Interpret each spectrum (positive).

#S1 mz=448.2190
# S, over 25%
85.029 [C4H5O2+], 97.029 [C5H5O2+], 119.086 [C9H11+], 121.029 [C7H5O2+], 127.039 [C6H7O3+], 145.050 [C6H9O4+]
# M, 5 to 25%
91.054 [C7H7+], 109.029 [C6H5O2+], 115.039 [C5H7O3+], 133.050 [C5H9O4+], 163.061 [C6H11O5+], 259.081 [C11H15O7+]
# W, up to 5%
100.867, 162.035, 241.071 [C11H13O6+]
Assignment: Likely formula C20H30O10 ([M+NH4]+, ion C20H34NO10+). (p = 1.00). tR 2.5 min.
Ranked candidates for C20H30O10 [M+NH4]+: 9% CC(COC1OC(COC2OCC(O)C(O)C2O)C(O)C(O)C1O)c1ccccc1 (in silico); 3% OC1COC(OCC2OC(OCCCc3ccccc3)C(O)C(O)C2O)C(O)C1O (in silico); 88% none of these

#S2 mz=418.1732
# S, over 25%
149.024 [C8H5O3+], 221.081 [C12H13O4+]
# M, 5 to 25%
85.029 [C4H5O2+], 87.008 [C3H3O3+], 97.029 [C5H5O2+], 105.018 [C3H5O4+], 109.029 [C6H5O2+], 127.039 [C6H7O3+], 133.065 [C9H9O+], 145.050 [C6H9O4+]
Assignment: Likely formula C18H24O10 ([M+NH4]+, ion C18H28NO10+). (p = 0.97). tR 2.3 min.

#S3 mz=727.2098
# S, over 25%
299.055 [C16H11O6+], 329.066 [C17H13O7+], 353.066 [C19H13O7+]
# M, 5 to 25%
97.028 [C5H5O2+], 109.029 [C6H5O2+], 127.039 [C6H7O3+], 287.056 [C15H11O6+], 311.055 [C17H11O6+], 383.077 [C20H15O8+], 395.077 [C21H15O8+], 413.087 [C21H17O9+], 431.098 [C21H19O10+], 449.108 [C21H21O11+]
# W, up to 5%
339.087 [C19H15O6+], 365.067 [C20H13O7+], 377.067 [C21H13O7+]
Assignment: Likely formula C32H38O19 ([M+H]+, ion C32H39O19+). (p = 0.98). tR 2.3 min.

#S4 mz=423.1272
# S, over 25%
261.073 [C12H14NaO5+]
# M, 5 to 25%
162.100, 165.092 [C10H13O2+], 166.095, 208.106, 256.201, 347.812, 423.124 [precursor]
Assignment: Likely formula C18H24O10 ([M+Na]+, ion C18H24NaO10+). Another ion of the same compound would help confirm this. (p = 0.90). tR 2.3 min.

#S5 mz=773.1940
# S, over 25%
163.039 [C9H7O3+], 299.055 [C16H11O6+], 329.066 [C17H13O7+]
# M, 5 to 25%
307.082 [C15H15O7+], 353.066 [C19H13O7+], 383.077 [C20H15O8+], 395.077 [C21H15O8+], 413.087 [C21H17O9+], 431.098 [C21H19O10+], 449.109 [C21H21O11+]
# W, up to 5%
145.029 [C9H5O2+], 287.056 [C15H11O6+], 339.087 [C19H15O6+], 377.064
Assignment: Likely formula C36H36O19 ([M+H]+, ion C36H37O19+). (p = 1.00). tR 2.3 min.
Ranked candidates for C36H36O19 [M+H]+: 14% O=C(C=Cc1ccc(O)c(O)c1)OCC1OC(OC2C(c3c(O)cc4oc(-c5ccc(O)c(O)c5)cc(=O)c4c3O)OC(CO)C(O)C2O)C(O)C(O)C1O (in silico); 6% O=C(C=Cc1ccc(O)c(O)c1)OCC1OC(Oc2cc3oc(-c4ccc(O)c(O)c4)cc(=O)c3c(O)c2C2OC(CO)C(O)C(O)C2O)C(O)C(O)C1O (in silico); 80% none of these

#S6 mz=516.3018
# S, over 25%
85.029 [C4H5O2+], 87.008 [C3H3O3+], 97.029 [C5H5O2+], 105.018 [C3H5O4+], 109.029 [C6H5O2+], 127.039 [C6H7O3+], 177.149 [C9H21O3+], 231.050 [C9H11O7+]
# M, 5 to 25%
81.034 [C5H5O+], 99.044 [C5H7O2+], 101.096 [C6H13O+], 145.050 [C6H9O4+], 159.029 [C6H7O5+], 159.138 [C9H19O2+], 179.049 [C13H7O+], 249.061 [C9H13O8+], 516.303 [precursor]
Assignment: Likely formula C22H42O12 ([M+NH4]+, ion C22H46NO12+). Likely class: Fatty Acyls. (p = 0.94). tR 2.3 min.

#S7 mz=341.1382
# S, over 25%
137.060 [C8H9O2+], 161.060 [C10H9O2+], 175.076 [C11H11O2+], 187.075 [C12H11O2+], 309.112 [C19H17O4+ loss of CH4O]
# M, 5 to 25%
98.105, 105.070 [C8H9+], 119.049 [C8H7O+], 125.097 [C8H13O+], 126.100, 133.065 [C9H9O+], 144.110, 203.085 [C16H11+], 219.081 [C16H11O+], 251.107 [C17H15O2+ loss of C3H6O3], 279.101 [C18H15O3+ loss of C2H6O2], 291.102 [C19H15O3+ loss of CH6O2], 311.128 [C19H19O4+ loss of CH2O]
Assignment: The ion is C20H21O5+. (p = 1.00). tR 2.5 min.

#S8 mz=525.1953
# S, over 25%
107.049 [C7H7O+], 285.095 [C11H18NaO7+], 409.147 [C18H26NaO9+], 525.194 [precursor]
# M, 5 to 25%
97.029 [C5H5O2+], 101.060 [C5H9O2+], 127.039 [C6H7O3+], 157.047 [C5H10NaO4+], 159.081 [C11H11O+], 203.070 [C12H11O3+], 204.074, 303.105 [C11H20NaO8+], 419.152 [C16H28NaO11+], 463.192
# W, up to 5%
85.029 [C4H5O2+], 145.050 [C6H9O4+]
Assignment: Likely formula C23H34O12 ([M+Na]+, ion C23H34NaO12+). (p = 0.97). tR 2.4 min.

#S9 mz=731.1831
# S, over 25%
121.029 [C7H5O2+], 299.055 [C16H11O6+], 329.066 [C17H13O7+], 353.066 [C19H13O7+]
# M, 5 to 25%
81.034 [C5H5O+], 139.039 [C7H7O3+], 265.071 [C13H13O6+], 287.055 [C15H11O6+], 311.055 [C17H11O6+], 325.071 [C18H13O6+], 339.087 [C19H15O6+], 365.066 [C20H13O7+], 377.066 [C21H13O7+], 383.077 [C20H15O8+], 395.077 [C21H15O8+], 413.087 [C21H17O9+], 431.098 [C21H19O10+], 449.108 [C21H21O11+]
Assignment: Likely formula C34H34O18 ([M+H]+, ion C34H35O18+). (p = 1.00). tR 2.3 min.

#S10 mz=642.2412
# S, over 25%
85.029 [C4H5O2+], 119.049 [C8H7O+], 127.039 [C6H7O3+], 131.049 [C9H7O+], 137.060 [C8H9O2+], 151.076 [C9H11O2+], 161.060 [C10H9O2+], 163.076 [C10H11O2+], 175.076 [C11H11O2+], 179.070 [C10H11O3+], 309.111 [C19H17O4+]
# M, 5 to 25%
91.054 [C7H7+], 109.029 [C6H5O2+], 140.068, 147.044 [C9H7O2+], 159.029 [C6H7O5+], 187.076 [C12H11O2+], 341.139 [C20H21O5+]
Assignment: Likely formula C29H36O15 ([M+NH4]+, ion C29H40NO15+). (p = 0.99). tR 2.5 min.
Ranked candidates for C29H36O15 [M+NH4]+: 6% COc1cc(C=CCO)ccc1OC(CO)C(O)c1ccc(OC2OC(COC(=O)CC(=O)O)C(O)C(O)C2O)c(OC)c1 (in silico); 4% COc1cc(C(OC2OC(COC(=O)CC(=O)O)C(O)C(O)C2O)C(CO)Oc2ccc(C=CCO)cc2OC)ccc1O (in silico); 90% none of these

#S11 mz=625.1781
# S, over 25%
313.071 [C17H13O6+], 343.082 [C18H15O7+], 367.082 [C20H15O7+], 397.092 [C21H17O8+]
# M, 5 to 25%
301.070 [C16H13O6+], 325.072 [C18H13O6+], 339.087 [C19H15O6+], 353.102 [C20H17O6+], 379.082, 391.084, 409.093, 427.103 [C22H19O9+], 445.113 [C22H21O10+], 463.124 [C22H23O11+]
# W, up to 5%
85.029 [C4H5O2+], 381.098 [C21H17O7+]
Assignment: The ion is C28H33O16+. Likely class: Flavonoids. (p = 1.00). tR 2.4 min.

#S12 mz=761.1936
# S, over 25%
151.039 [C8H7O3+], 299.055 [C16H11O6+], 329.066 [C17H13O7+], 353.067 [C19H13O7+]
# M, 5 to 25%
169.050 [C8H9O4+], 295.081 [C14H15O7+], 377.067 [C21H13O7+], 383.076 [C20H15O8+], 395.078 [C21H15O8+], 413.088 [C21H17O9+], 431.099 [C21H19O10+], 449.107 [C21H21O11+]
Assignment: Likely formula C35H36O19 ([M+H]+, ion C35H37O19+). (p = 1.00). tR 2.3 min.
Ranked candidates for C35H36O19 [M+H]+: 16% COc1cc(C(=O)OCC2OC(OC3C(c4c(O)cc5oc(-c6ccc(O)c(O)c6)cc(=O)c5c4O)OC(CO)C(O)C3O)C(O)C(O)C2O)ccc1O (in silico); 6% COc1cc(C(=O)OCC2OC(Oc3cc4oc(-c5ccc(O)c(O)c5)cc(=O)c4c(O)c3C3OC(CO)C(O)C(O)C3O)C(O)C(O)C2O)ccc1O (in silico); 78% none of these

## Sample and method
Organism or sample type: Cucumis melo
MS platform: Q Exactive
Preparation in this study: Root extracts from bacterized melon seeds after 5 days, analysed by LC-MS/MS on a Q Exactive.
Material: seed root
Setting: root position: inicio
Time: 5 days
Treatment: uninoculated control
Study: Bacterized roots 3
Repository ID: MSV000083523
